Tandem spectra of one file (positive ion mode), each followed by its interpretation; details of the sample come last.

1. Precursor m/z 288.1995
159.0672 = 100, 162.0540 = 41 "C9H8NO2+", 186.0899 = 29 "C12H12NO+", 172.0749 = 26 "C11H10NO+", 160.0700 = 14, 173.0817 = 7, 144.0449 = 7 "C9H6NO+", 228.1379 = 7 "C15H18NO+ loss of C3H8O", 158.0603 = 6 "C10H8NO+", 214.1229 = 6 "C14H16NO+ loss of C4H10O"
Assignment: Level 3: related to the [M+H]+ ion of a known compound, CCCCCC=CCc1c(C)c(O)c2ccccc2[n+]1[O-], with +H2 (+2.0157 Da). Likely C18H25NO2, observed as [M+H]+. Treat the relationship as a lead only. Retention time: 30.0 min.

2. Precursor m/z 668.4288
171.1378 = 100 "C10H19O2+", 153.1267 = 68 "C10H17O+", 381.2624 = 53, 129.0546 = 37 "C6H9O3+", 315.1056 = 32 "C14H19O8+", 189.1506 = 32, 138.0566 = 28, 147.0656 = 26 "C6H11O4+", 172.1389 = 26, 264.2696 = 20 "C18H34N+"
Assignment: Composition C32H62NO13+; not identified further. (p = 0.92). Retention time: 33.9 min.

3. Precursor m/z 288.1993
159.0671 = 100, 162.0545 = 28 "C9H8NO2+", 172.0744 = 25 "C11H10NO+", 186.0895 = 19, 160.0699 = 15, 175.0626 = 9, 173.0813 = 6, 214.1222 = 6 "C14H16NO+ loss of C4H10O", 200.1061 = 6 "C13H14NO+ loss of C5H12O", 270.1814 = 5
Assignment: Level 3: related to the [M+H]+ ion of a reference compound, CCCCCC=CCc1c(C)c(O)c2ccccc2[n+]1[O-], with +H2 (+2.0157 Da). Ion C18H26NO2+, neutral C18H25NO2. Probably two more hydrogens (a reduced form); the site is not known. The link is tentative. Retention time: 30.0 min.

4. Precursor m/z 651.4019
171.1380 = 100 "C10H19O2+", 153.1277 = 81 "C10H17O+", 293.1247 = 63 "C12H21O8+", 147.0651 = 56 "C6H11O4+", 239.0921 = 49 "C12H15O5+", 189.1487 = 36 "C10H21O3+", 129.0543 = 36 "C6H9O3+", 111.0433 = 33 "C6H7O2+", 275.1134 = 28 "C12H19O7+", 201.0758 = 27 "C9H13O5+"
Assignment: C32H59O13+; most likely C32H58O13 as [M+H]+. No structure assigned. Likely class: Fatty Acyls. (p = 0.98). Retention time: 34.0 min.
Structure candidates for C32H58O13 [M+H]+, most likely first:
- Rha-Rha-C10-C10, CCCCCCCC(CC(=O)O)OC(=O)CC(CCCCCCC)OC1OC(C)C(O)C(O)C1OC1OC(C)C(O)C(O)C1O, p=0.49
- CCCCCCCC(CC(=O)O)OC(=O)CC(CCCCCCC)OC1OC(C)C(O)C(OC2OC(C)C(O)C(O)C2O)C1O, p=0.08
- other, p=0.43

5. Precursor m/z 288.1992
159.0687 = 100, 288.1958 = 56 "C18H26NO2+ precursor", 172.0751 = 27 "C11H10NO+", 162.0556 = 27 "C9H8NO2+", 186.0908 = 15 "C12H12NO+", 160.0700 = 12, 120.0467 = 8, 175.0599 = 7, 163.0573 = 7, 173.0803 = 7
Assignment: Composition C18H26NO2+; not identified further. Likely class: Quinolines and derivatives. (p = 1.00). Retention time: 30.0 min.

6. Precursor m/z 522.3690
171.1366 = 100 "C10H19O2+", 153.1270 = 80 "C10H17O+", 135.1173 = 45 "C10H15+", 381.2715 = 27, 116.0785 = 13, 211.1326 = 12 "C12H19O3+", 357.1845 = 12, 147.0611 = 11, 111.0777 = 10, 220.1232 = 10
Assignment: Composition C26H52NO9+; not identified further. Likely class: Fatty Acyls. (p = 1.00). Retention time: 37.1 min.

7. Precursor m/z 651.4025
171.1385 = 100 "C10H19O2+", 153.1275 = 77 "C10H17O+", 239.0931 = 43 "C12H15O5+", 147.0659 = 41 "C6H11O4+", 275.1139 = 34 "C12H19O7+", 189.1485 = 33 "C10H21O3+", 293.1234 = 32 "C12H21O8+", 129.0552 = 30 "C6H9O3+", 257.1020 = 28 "C12H17O6+", 135.1177 = 21 "C10H15+"
Assignment: C32H59O13+; most likely C32H58O13 as [M+H]+. No structure assigned. Likely class: Fatty Acyls. (p = 0.98). Retention time: 34.0 min.
Structure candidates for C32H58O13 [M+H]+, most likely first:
- Rha-Rha-C10-C10, CCCCCCCC(CC(=O)O)OC(=O)CC(CCCCCCC)OC1OC(C)C(O)C(O)C1OC1OC(C)C(O)C(O)C1O, p=0.49
- CCCCCCCC(CC(=O)O)OC(=O)CC(CCCCCCC)OC1OC(C)C(O)C(OC2OC(C)C(O)C(O)C2O)C1O, p=0.08
- other, p=0.43

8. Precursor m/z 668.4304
171.1372 = 100 "C10H19O2+", 153.1259 = 80, 381.2632 = 69, 129.0541 = 67 "C6H9O3+", 264.2680 = 63 "C18H34N+", 138.0552 = 59, 204.0854 = 57 "C8H14NO5+", 147.0638 = 56 "C6H11O4+", 503.2464 = 47, 189.1491 = 46 "C10H21O3+"
Assignment: Composition C32H62NO13+; not identified further. (p = 0.92). Retention time: 33.9 min.

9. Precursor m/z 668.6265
283.2643 = 100 "C18H35O2+", 311.2954 = 88 "C20H39O2+", 668.6169 = 40 "C41H82NO5+ precursor", 284.2672 = 29, 312.2981 = 25, 226.9545 = 5, 359.0299 = 4, 362.9276 = 4, 355.0698 = 4, 313.2954 = 4
Assignment: Best ion formula, uncertain: C41H82NO5+. Retention time: 38.7 min.

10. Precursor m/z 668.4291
171.1377 = 100 "C10H19O2+", 153.1266 = 73 "C10H17O+", 381.2626 = 64, 129.0536 = 40 "C6H9O3+", 147.0641 = 35 "C6H11O4+", 315.1049 = 34, 503.2439 = 30, 189.1480 = 29 "C10H21O3+", 239.0906 = 25 "C12H15O5+", 527.3204 = 23
Assignment: C32H62NO13+; most likely C32H58O13 as [M+NH4]+. No structure assigned. (p = 0.90). Retention time: 34.0 min.
Structure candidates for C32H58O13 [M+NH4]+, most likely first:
- Rha-Rha-C10-C10, CCCCCCCC(CC(=O)O)OC(=O)CC(CCCCCCC)OC1OC(C)C(O)C(O)C1OC1OC(C)C(O)C(O)C1O, p=0.47
- CCCCCCCC(CC(=O)O)OC(=O)CC(CCCCCCC)OC1OC(C)C(O)C(OC2OC(C)C(O)C(O)C2O)C1O, p=0.12
- other, p=0.41

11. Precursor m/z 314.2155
159.0675 = 100, 314.2114 = 51 "C20H28NO2+ precursor", 172.0759 = 50 "C11H10NO+", 175.0623 = 34, 160.0739 = 24, 184.0778 = 23, 162.0546 = 20 "C9H8NO2+", 186.0908 = 19 "C12H12NO+", 188.0711 = 18 "C11H10NO2+", 198.0937 = 18
Assignment: C20H28NO2+; most likely C20H27NO2 as [M+H]+. No structure assigned. Likely class: Quinolines and derivatives. (p = 0.91). Retention time: 31.4 min.
Structure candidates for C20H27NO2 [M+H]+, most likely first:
- 2-((Z)-undec-4'-enyl)-4-hydroxyquinoline N-oxide, CCCCCCC=CCCCc1cc(O)c2ccccc2[n+]1[O-], p=0.30
- other, p=0.70

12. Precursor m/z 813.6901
184.0749 = 100, 185.0752 = 17, 338.9611 = 10, 161.0158 = 7, 679.4521 = 6, 406.9653 = 6, 104.1036 = 5, 247.2045 = 5 "C17H27O+", 223.0361 = 5, 200.9547 = 5
Assignment: Level 3: SM 42:2;O2 | C47H93N2O6P | [M+H]+. Sum composition; the individual chains are not resolved. Retention time: 35.8 min.

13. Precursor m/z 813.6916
184.0739 = 100 "C5H15NO4P+", 185.0802 = 13, 270.9780 = 11, 336.9242 = 5, 149.0473 = 4, 125.0035 = 4, 96.0586 = 4, 98.9863 = 4, 294.9324 = 4, 669.6487 = 4
Assignment: Level 3: SM 42:2;O2 | C47H93N2O6P | [M+H]+. Retention time: 35.2 min.

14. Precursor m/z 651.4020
171.1373 = 100 "C10H19O2+", 153.1282 = 68 "C10H17O+", 147.0650 = 55 "C6H11O4+", 129.0549 = 46 "C6H9O3+", 239.0917 = 35 "C12H15O5+", 293.1241 = 34 "C12H21O8+", 275.1145 = 29 "C12H19O7+", 153.0547 = 28 "C8H9O3+", 135.1177 = 22 "C10H15+", 111.0442 = 21 "C6H7O2+"
Assignment: Composition C32H59O13+; not identified further. Likely class: Fatty Acyls. (p = 1.00). Retention time: 33.9 min.

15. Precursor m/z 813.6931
184.0731 = 100 "C5H15NO4P+", 185.0771 = 13, 200.9470 = 11, 633.4999 = 10 "C34H70N2O6P+", 124.9983 = 6 "C4HN2O3+", 270.9666 = 6, 272.9474 = 6, 158.9646 = 4
Assignment: SM 42:2;O2, C47H93N2O6P, [M+H]+; sphingomyelin by its class-specific fragments. Sum composition; the individual chains are not resolved. Retention time: 33.5 min.

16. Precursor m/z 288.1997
159.0678 = 100, 288.1958 = 60 "C18H26NO2+ precursor", 162.0550 = 32 "C9H8NO2+", 186.0914 = 28 "C12H12NO+", 172.0754 = 22 "C11H10NO+", 160.0708 = 11, 158.0598 = 7 "C10H8NO+", 173.0812 = 6, 214.1217 = 6 "C14H16NO+ loss of C4H10O", 175.0633 = 6
Assignment: Composition C18H26NO2+; not identified further. Likely class: Quinolines and derivatives. (p = 1.00). Retention time: 29.9 min.

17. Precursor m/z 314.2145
159.0680 = 100, 172.0758 = 56 "C11H10NO+", 184.0767 = 49 "C12H10NO+", 162.0543 = 44 "C9H8NO2+", 314.2138 = 44 "C20H28NO2+ precursor", 160.0748 = 32 "C10H10NO+", 175.0630 = 30, 158.0602 = 25 "C10H8NO+", 196.0797 = 24, 173.0799 = 20
Assignment: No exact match. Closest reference: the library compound, CCCCCC=CCc1c(C)c(O)c2ccccc2[n+]1[O-] ([M+H]+ 286.1802), shifted by +28.0313 (+C2H4). That gives C20H27NO2 ([M+H]+). The link is tentative. Retention time: 31.4 min.

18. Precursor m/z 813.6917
184.0735 = 100 "C5H15NO4P+", 185.0766 = 11, 226.9511 = 11, 200.9536 = 7, 366.1469 = 6, 337.2869 = 6, 253.2070 = 6, 227.9549 = 5, 294.9399 = 5, 104.1056 = 5 "C5H14NO+"
Assignment: SM 42:2;O2, C47H93N2O6P, [M+H]+; sphingomyelin by its class-specific fragments. Retention time: 34.7 min.

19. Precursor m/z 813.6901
184.0725 = 100 "C5H15NO4P+", 185.0765 = 18, 226.9523 = 13, 333.9525 = 9, 336.9220 = 8, 294.9460 = 8, 270.9748 = 6, 186.0776 = 6, 402.9399 = 6, 797.6702 = 5
Assignment: Fragments are those of a sphingomyelin. Mass fits SM 42:2;O2, C47H93N2O6P, as [M+H]+. Only the total of carbons and double bonds is known. Retention time: 36.0 min.

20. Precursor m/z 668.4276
171.1380 = 100 "C10H19O2+", 153.1270 = 79 "C10H17O+", 381.2590 = 67, 315.1046 = 33, 147.0635 = 30, 503.2451 = 28, 129.0549 = 25 "C6H9O3+", 527.3138 = 24, 138.0544 = 23, 264.2684 = 22 "C18H34N+"
Assignment: Composition C32H62NO13+; not identified further. (p = 0.92). Retention time: 34.1 min.

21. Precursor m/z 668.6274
311.2939 = 100 "C20H39O2+", 283.2625 = 100 "C18H35O2+", 284.2664 = 23, 312.2978 = 23, 226.9521 = 7, 359.0272 = 6, 355.0694 = 5, 360.0283 = 4, 147.0662 = 3, 429.0894 = 3
Assignment: Best ion formula, uncertain: C41H82NO5+. Retention time: 38.6 min.

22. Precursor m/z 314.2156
159.0678 = 100, 172.0762 = 46 "C11H10NO+", 175.0643 = 32, 160.0741 = 20, 158.0604 = 19 "C10H8NO+", 202.0867 = 18 "C12H12NO2+", 162.0543 = 16 "C9H8NO2+", 173.0863 = 15, 198.0928 = 15 "C13H12NO+", 174.0533 = 11
Assignment: C20H28NO2+; most likely C20H27NO2 as [M+H]+. No structure assigned. Likely class: Quinolines and derivatives. (p = 0.90). Retention time: 31.5 min.
Structure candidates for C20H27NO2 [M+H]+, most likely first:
- 2-((Z)-undec-4'-enyl)-4-hydroxyquinoline N-oxide, CCCCCCC=CCCCc1cc(O)c2ccccc2[n+]1[O-], p=0.30
- other, p=0.70

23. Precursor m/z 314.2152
172.0751 = 100 "C11H10NO+", 159.0669 = 96, 314.2126 = 86 "C20H28NO2+ precursor", 162.0555 = 34 "C9H8NO2+", 175.0626 = 31, 184.0756 = 30 "C12H10NO+", 188.0699 = 30 "C11H10NO2+", 160.0723 = 23, 158.0586 = 21 "C10H8NO+", 198.0893 = 21
Assignment: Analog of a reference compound (CCCCCC=CCc1c(C)c(O)c2ccccc2[n+]1[O-]); mass difference +28.0313, +C2H4. That gives C20H27NO2 ([M+H]+). The formula is firmer than the structure. Retention time: 31.4 min.

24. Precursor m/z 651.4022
171.1378 = 100 "C10H19O2+", 153.1264 = 93 "C10H17O+", 239.0938 = 58 "C12H15O5+", 129.0542 = 49 "C6H9O3+", 293.1234 = 49 "C12H21O8+", 257.1025 = 43 "C12H17O6+", 147.0652 = 38 "C6H11O4+", 189.1478 = 33 "C10H21O3+", 135.1169 = 27 "C10H15+", 111.0449 = 25 "C6H7O2+"
Assignment: Composition C32H59O13+; not identified further. Likely class: Fatty Acyls. (p = 1.00). Retention time: 33.9 min.

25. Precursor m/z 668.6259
311.2971 = 100 "C20H39O2+", 283.2650 = 92 "C18H35O2+", 668.6217 = 32 "C41H82NO5+ precursor", 284.2686 = 20, 312.3014 = 19, 226.9513 = 8, 359.0310 = 7, 313.3026 = 6, 138.0554 = 4, 430.9104 = 4
Assignment: Best ion formula, uncertain: C41H82NO5+. Retention time: 38.6 min.

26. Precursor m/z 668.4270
171.1375 = 100 "C10H19O2+", 153.1266 = 54 "C10H17O+", 138.0545 = 39, 147.0640 = 36 "C6H11O4+", 189.1459 = 36, 381.2617 = 33, 527.3120 = 24, 503.2403 = 23, 239.0920 = 23 "C12H15O5+", 129.0550 = 20 "C6H9O3+"
Assignment: Composition C32H62NO13+; not identified further. (p = 0.92). Retention time: 33.9 min.

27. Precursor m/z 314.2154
159.0672 = 100, 314.2107 = 58 "C20H28NO2+ precursor", 172.0747 = 50 "C11H10NO+", 175.0625 = 38, 160.0756 = 27 "C10H10NO+", 186.0932 = 27 "C12H12NO+", 198.0921 = 23 "C13H12NO+", 174.0567 = 20 "C10H8NO2+", 162.0537 = 18 "C9H8NO2+", 183.0688 = 18
Assignment: C20H28NO2+; most likely C20H27NO2 as [M+H]+. No structure assigned. Likely class: Quinolines and derivatives. (p = 0.90). Retention time: 31.5 min.
Structure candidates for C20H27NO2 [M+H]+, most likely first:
- 2-((Z)-undec-4'-enyl)-4-hydroxyquinoline N-oxide, CCCCCCC=CCCCc1cc(O)c2ccccc2[n+]1[O-], p=0.30
- other, p=0.70

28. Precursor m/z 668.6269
283.2639 = 100 "C18H35O2+", 311.2959 = 97 "C20H39O2+", 668.6243 = 43 "C41H82NO5+ precursor", 284.2689 = 31, 312.2992 = 30, 226.9509 = 15, 138.0549 = 7, 359.0281 = 6, 429.0875 = 4, 225.0443 = 4
Assignment: Best ion formula, uncertain: C41H82NO5+. Retention time: 38.7 min.

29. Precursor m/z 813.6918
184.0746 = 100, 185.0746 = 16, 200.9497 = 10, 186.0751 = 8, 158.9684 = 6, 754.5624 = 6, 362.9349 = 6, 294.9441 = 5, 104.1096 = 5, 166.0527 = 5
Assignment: sphingomyelin; SM 42:2;O2; C47H93N2O6P; [M+H]+. Only the total of carbons and double bonds is known. Retention time: 35.0 min.

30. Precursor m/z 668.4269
171.1374 = 100 "C10H19O2+", 153.1276 = 53 "C10H17O+", 381.2626 = 44, 138.0549 = 27, 129.0534 = 25 "C6H9O3+", 147.0659 = 25 "C6H11O4+", 503.2528 = 24, 135.1175 = 20 "C10H15+", 189.1485 = 20 "C10H21O3+", 239.0931 = 18 "C12H15O5+"
Assignment: Composition C32H62NO13+; not identified further. (p = 0.92). Retention time: 34.0 min.

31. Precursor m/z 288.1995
159.0680 = 100, 288.1959 = 66 "C18H26NO2+ precursor", 162.0554 = 30 "C9H8NO2+", 186.0910 = 28 "C12H12NO+", 172.0760 = 25 "C11H10NO+", 160.0708 = 10, 214.1235 = 8 "C14H16NO+ loss of C4H10O", 175.0622 = 7, 158.0589 = 6 "C10H8NO+", 270.1848 = 6 "C18H24NO+ loss of H2O"
Assignment: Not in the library, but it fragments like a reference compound (CCCCCCCCCc1c(C)c(O)c2ccccc2[n+]1[O-]) offset by -14.0157 = -CH2. Formula C18H25NO2, [M+H]+. Most simply one CH2 fewer (demethylated form or lower homolog), position undetermined. The link is tentative. Retention time: 29.9 min.

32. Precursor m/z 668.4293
171.1378 = 100 "C10H19O2+", 153.1277 = 78 "C10H17O+", 381.2634 = 64, 129.0555 = 47 "C6H9O3+", 147.0655 = 37 "C6H11O4+", 503.2462 = 31, 315.1033 = 31 "C21H15O3+", 189.1489 = 30 "C10H21O3+", 239.0919 = 24 "C12H15O5+", 172.1411 = 19
Assignment: C32H62NO13+; most likely C32H58O13 as [M+NH4]+. No structure assigned. (p = 0.90). Retention time: 34.0 min.
Structure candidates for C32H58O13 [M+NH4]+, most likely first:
- Rha-Rha-C10-C10, CCCCCCCC(CC(=O)O)OC(=O)CC(CCCCCCC)OC1OC(C)C(O)C(O)C1OC1OC(C)C(O)C(O)C1O, p=0.47
- CCCCCCCC(CC(=O)O)OC(=O)CC(CCCCCCC)OC1OC(C)C(O)C(OC2OC(C)C(O)C(O)C2O)C1O, p=0.12
- other, p=0.41

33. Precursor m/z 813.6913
184.0735 = 100 "C5H15NO4P+", 185.0785 = 13, 226.9491 = 10, 186.0774 = 7, 336.9321 = 7, 430.9066 = 5, 109.0981 = 4, 430.9424 = 4, 242.9245 = 4, 265.9715 = 4
Assignment: Lipid: SM 42:2;O2 (C47H93N2O6P, [M+H]+). Only the total of carbons and double bonds is known. Retention time: 35.6 min.

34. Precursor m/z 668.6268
311.2950 = 100 "C20H39O2+", 283.2635 = 81 "C18H35O2+", 668.6191 = 30 "C41H82NO5+ precursor", 284.2684 = 22, 312.2980 = 15, 226.9506 = 11, 359.0279 = 6, 264.2646 = 4, 138.0535 = 4, 313.2979 = 4
Assignment: Best ion formula, uncertain: C41H82NO5+. Retention time: 38.7 min.

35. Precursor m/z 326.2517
326.2475 = 100 "C22H32NO+ precursor", 172.0741 = 69 "C11H10NO+", 173.0815 = 34, 159.0680 = 31, 198.0898 = 28 "C13H12NO+", 186.0918 = 19 "C12H12NO+", 324.2306 = 18, 184.0766 = 15 "C12H10NO+", 185.0811 = 12, 187.0942 = 11
Assignment: C22H32NO+; most likely C22H31NO as [M+H]+. No structure assigned. Likely class: Quinolines and derivatives. (p = 0.93). Retention time: 34.9 min.
Structure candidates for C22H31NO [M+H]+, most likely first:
- 2-[(E)-tridec-4-enyl]-1H-quinolin-4-one, CCCCCCCCC=CCCCc1cc(=O)c2ccccc2[nH]1, p=0.30
- other, p=0.70

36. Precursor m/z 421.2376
146.9817 = 100 "C2H5NaO4P+", 321.1460 = 56 "C12H27NaO6P+", 221.0576 = 37, 421.2331 = 27 "C18H39NaO7P+ precursor", 203.0417 = 25, 323.1485 = 10, 322.1479 = 9, 204.0506 = 8, 149.0234 = 7, 275.1102 = 7
Assignment: C18H39NaO7P+; most likely C18H39O7P as [M+Na]+. No structure assigned. Likely class: Organic phosphoric acids and derivatives. (p = 0.97). Retention time: 35.6 min.
Structure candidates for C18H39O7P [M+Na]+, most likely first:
- Tri(butoxyethyl)phosphate, CCCCOCCOP(=O)(OCCOCCCC)OCCOCCCC, p=0.17
- other, p=0.83

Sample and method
Organism or sample type: Pseudomonas aeruginosa
Acquired on: maXis
Study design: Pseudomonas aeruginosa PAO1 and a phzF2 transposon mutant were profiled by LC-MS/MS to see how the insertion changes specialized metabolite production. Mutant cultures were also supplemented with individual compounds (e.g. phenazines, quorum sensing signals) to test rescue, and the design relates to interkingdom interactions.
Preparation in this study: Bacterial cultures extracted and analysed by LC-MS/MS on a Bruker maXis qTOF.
Strain: PAO1 phzF2 transposon mutant
Treatment: pyocyanin
Genotype: phzF2 transposon insertion mutant
Data set: Paeruginosa PAO1 - PhzF2 metabolomics
MassIVE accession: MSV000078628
